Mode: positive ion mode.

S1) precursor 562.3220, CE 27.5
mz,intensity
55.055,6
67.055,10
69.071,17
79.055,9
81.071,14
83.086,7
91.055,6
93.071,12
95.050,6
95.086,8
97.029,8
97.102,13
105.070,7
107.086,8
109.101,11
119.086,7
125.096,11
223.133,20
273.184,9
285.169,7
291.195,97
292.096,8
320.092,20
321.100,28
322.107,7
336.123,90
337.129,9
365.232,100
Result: Main product ions: 365.232 C21H33O5+, 291.195 C18H27O3+, 223.133 C13H19O3+. C27H48NO11+; most likely C27H44O11 as [M+NH4]+. No structure assigned.

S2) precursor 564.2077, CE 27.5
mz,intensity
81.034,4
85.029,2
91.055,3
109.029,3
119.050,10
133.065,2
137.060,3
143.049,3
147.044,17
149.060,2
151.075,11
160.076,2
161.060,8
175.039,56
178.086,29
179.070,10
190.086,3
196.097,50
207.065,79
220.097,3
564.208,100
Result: Assigned ions: 207.065 C11H11O4+, 196.097 C10H14NO3+, 178.086 C10H12NO2+, 175.039 C10H7O3+. The ion is C27H34NO12+.

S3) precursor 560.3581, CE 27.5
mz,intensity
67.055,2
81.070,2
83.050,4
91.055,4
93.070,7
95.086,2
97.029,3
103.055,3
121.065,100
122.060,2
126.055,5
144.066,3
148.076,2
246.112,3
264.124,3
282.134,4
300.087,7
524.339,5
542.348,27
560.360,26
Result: Tentative composition C32H50NO7+.

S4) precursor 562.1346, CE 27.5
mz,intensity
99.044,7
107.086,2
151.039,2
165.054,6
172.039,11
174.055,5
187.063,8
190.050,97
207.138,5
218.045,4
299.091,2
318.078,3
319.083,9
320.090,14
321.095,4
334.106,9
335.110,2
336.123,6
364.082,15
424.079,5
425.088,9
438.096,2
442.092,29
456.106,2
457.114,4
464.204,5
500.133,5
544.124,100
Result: Fragment formulas: 544.124 C29H22NO10+, 442.092 C25H16NO7+, 364.082 C20H14NO6+, 190.050 C10H8NO3+. The ion is best explained as C29H24NO11+.

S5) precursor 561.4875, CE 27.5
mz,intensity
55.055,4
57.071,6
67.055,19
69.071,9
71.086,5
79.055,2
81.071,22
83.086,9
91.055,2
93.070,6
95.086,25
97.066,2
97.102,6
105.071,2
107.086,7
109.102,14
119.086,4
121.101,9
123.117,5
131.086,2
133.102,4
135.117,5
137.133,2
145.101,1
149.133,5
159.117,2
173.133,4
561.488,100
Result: The ion is C36H65O4+.
Chance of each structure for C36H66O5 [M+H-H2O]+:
- 4% CCCCCCC(O)CC=CCCCCCCCC(=O)OC(=O)CCCCCCCC=CCC(O)CCCCCC
- 4% CCCCCC=CCC(CCCCCCCCC(=O)O)OC(CC=CCCCCC)CCCCCCCCC(=O)O
- 4% CCCCCCC(CC=CCCCCCCCC(=O)O)OC(CC=CCCCCCCCC(=O)O)CCCCCC
- 3% CCCCCCC(O)CC=CCCCCCCCC(=O)OC(CC=CCCCCCCCC(=O)O)CCCCCC
- 85% none of these

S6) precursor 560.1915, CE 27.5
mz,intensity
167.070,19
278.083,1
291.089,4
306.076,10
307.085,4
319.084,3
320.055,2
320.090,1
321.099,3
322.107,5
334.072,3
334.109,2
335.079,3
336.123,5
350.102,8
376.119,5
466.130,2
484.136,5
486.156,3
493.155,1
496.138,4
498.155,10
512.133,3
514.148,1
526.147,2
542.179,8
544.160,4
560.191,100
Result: The ion is best explained as C31H30NO9+.

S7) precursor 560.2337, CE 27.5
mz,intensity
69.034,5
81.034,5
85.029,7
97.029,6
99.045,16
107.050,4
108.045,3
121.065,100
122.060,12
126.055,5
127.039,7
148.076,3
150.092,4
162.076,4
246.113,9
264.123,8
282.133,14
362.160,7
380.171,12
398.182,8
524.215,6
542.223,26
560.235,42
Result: The ion is C25H38NO13+.

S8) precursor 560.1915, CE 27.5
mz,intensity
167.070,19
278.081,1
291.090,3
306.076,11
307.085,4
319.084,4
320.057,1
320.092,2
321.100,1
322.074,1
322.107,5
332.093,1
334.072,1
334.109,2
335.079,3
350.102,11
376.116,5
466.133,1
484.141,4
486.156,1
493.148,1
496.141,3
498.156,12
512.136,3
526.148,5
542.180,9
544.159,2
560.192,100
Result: The ion is best explained as C31H30NO9+.

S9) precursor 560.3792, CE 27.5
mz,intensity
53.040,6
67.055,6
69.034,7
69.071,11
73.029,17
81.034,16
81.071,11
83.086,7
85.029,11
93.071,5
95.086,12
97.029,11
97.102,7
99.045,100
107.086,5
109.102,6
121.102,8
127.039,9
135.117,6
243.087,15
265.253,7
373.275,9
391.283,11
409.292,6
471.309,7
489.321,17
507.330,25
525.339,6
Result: Assigned ions: 507.330 C29H47O7+, 489.321 C29H45O6+, 243.087 C11H15O6+, 99.045 C5H7O2+, 81.034 C5H5O+, 73.029 C3H5O2+. C29H54NO9+; most likely C29H50O9 as [M+NH4]+. No structure assigned.

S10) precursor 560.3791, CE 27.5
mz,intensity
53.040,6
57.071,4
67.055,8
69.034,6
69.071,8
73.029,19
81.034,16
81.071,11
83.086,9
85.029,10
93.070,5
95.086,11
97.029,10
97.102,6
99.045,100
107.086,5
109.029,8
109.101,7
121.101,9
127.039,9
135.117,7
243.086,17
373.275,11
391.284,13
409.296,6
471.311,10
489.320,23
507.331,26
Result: C29H54NO9+; most likely C29H50O9 as [M+NH4]+. No structure assigned.

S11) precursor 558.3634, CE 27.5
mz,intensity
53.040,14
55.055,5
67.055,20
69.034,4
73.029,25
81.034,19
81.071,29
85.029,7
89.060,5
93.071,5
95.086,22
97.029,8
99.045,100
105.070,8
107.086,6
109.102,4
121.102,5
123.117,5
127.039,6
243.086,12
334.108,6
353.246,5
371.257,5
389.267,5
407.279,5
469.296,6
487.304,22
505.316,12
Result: C29H52NO9+; most likely C29H48O9 as [M+NH4]+. No structure assigned.

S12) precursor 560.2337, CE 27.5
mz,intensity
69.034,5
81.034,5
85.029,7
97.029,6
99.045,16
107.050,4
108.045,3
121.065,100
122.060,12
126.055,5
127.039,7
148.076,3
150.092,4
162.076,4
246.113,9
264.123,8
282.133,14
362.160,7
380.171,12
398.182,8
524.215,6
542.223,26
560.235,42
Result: The ion is C25H38NO13+.

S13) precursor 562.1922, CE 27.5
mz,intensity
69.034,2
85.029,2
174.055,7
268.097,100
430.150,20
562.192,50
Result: Fragment formulas: 430.150 C22H24NO8+, 268.097 C16H14NO3+, 174.055 C10H8NO2+. C27H32NO12+; most likely C27H31NO12 as [M+H]+. No structure assigned. Likely class: Isoquinolines and derivatives.

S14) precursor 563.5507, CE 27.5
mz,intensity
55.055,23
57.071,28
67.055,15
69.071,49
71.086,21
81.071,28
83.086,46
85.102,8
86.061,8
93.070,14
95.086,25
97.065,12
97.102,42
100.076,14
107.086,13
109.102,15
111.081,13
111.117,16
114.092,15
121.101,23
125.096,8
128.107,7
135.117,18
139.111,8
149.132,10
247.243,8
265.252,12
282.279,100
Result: The ion is C36H71N2O2+. Likely class: Fatty Acyls.

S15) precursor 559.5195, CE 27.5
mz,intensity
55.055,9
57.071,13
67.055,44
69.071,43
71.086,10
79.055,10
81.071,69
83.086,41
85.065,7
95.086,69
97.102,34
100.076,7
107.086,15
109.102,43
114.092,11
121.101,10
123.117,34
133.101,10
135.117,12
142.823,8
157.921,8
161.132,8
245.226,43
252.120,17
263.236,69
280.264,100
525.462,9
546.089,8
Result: The ion is C36H67N2O2+.

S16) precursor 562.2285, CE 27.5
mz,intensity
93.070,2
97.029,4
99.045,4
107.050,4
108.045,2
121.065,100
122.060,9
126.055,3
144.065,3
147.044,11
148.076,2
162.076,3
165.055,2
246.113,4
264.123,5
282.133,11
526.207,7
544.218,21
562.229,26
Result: Tentative composition C28H36NO11+.

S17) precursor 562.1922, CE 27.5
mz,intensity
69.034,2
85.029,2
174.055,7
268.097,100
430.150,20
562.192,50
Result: Fragment formulas: 430.150 C22H24NO8+, 268.097 C16H14NO3+, 174.055 C10H8NO2+. C27H32NO12+; most likely C27H31NO12 as [M+H]+. No structure assigned. Likely class: Isoquinolines and derivatives.

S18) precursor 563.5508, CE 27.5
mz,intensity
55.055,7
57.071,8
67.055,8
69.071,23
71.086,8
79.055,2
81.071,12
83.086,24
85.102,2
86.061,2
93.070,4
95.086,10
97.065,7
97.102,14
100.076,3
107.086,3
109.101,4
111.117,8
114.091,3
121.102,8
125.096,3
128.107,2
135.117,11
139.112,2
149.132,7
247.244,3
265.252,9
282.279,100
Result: Assigned ions: 282.279 C18H36NO+, 83.086 C6H11+, 69.071 C5H9+. The ion is C36H71N2O2+. Likely class: Fatty Acyls.

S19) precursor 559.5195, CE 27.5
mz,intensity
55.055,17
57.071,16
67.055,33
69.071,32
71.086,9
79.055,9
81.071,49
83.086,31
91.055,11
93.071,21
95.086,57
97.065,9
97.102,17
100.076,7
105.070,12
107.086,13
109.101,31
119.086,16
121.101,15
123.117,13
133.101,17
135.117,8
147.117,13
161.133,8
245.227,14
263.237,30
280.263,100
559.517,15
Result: Assigned ions: 280.263 C18H34NO+, 95.086 C7H11+. The ion is C36H67N2O2+. Likely class: Fatty Acyls.

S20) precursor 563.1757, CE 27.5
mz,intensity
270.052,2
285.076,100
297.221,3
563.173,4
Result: The ion is C27H31O13+. Likely class: Flavonoids.

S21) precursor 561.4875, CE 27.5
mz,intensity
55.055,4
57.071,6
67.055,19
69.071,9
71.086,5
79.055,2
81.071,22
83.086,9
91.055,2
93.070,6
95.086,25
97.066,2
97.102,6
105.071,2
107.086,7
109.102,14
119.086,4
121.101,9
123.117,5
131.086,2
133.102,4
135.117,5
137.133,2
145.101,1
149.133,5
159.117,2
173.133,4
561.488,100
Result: The ion is C36H65O4+.
Chance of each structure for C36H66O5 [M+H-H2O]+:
- 4% CCCCCCC(O)CC=CCCCCCCCC(=O)OC(=O)CCCCCCCC=CCC(O)CCCCCC
- 4% CCCCCC=CCC(CCCCCCCCC(=O)O)OC(CC=CCCCCC)CCCCCCCCC(=O)O
- 4% CCCCCCC(CC=CCCCCCCCC(=O)O)OC(CC=CCCCCCCCC(=O)O)CCCCCC
- 3% CCCCCCC(O)CC=CCCCCCCCC(=O)OC(CC=CCCCCCCCC(=O)O)CCCCCC
- 85% none of these

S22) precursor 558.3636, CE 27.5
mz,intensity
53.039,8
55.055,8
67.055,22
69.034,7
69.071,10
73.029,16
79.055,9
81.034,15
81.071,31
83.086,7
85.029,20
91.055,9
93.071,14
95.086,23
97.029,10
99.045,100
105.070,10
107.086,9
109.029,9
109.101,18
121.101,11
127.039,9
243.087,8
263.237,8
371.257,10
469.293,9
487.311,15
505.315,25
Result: C29H52NO9+; most likely C29H48O9 as [M+NH4]+. No structure assigned.

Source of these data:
Organism listed for the study: Coptis chinensis
Mass spectrometer: Q Exactive
Title: Reference metabolome of Coptis chinensis, several tissues, redundant spectra removed
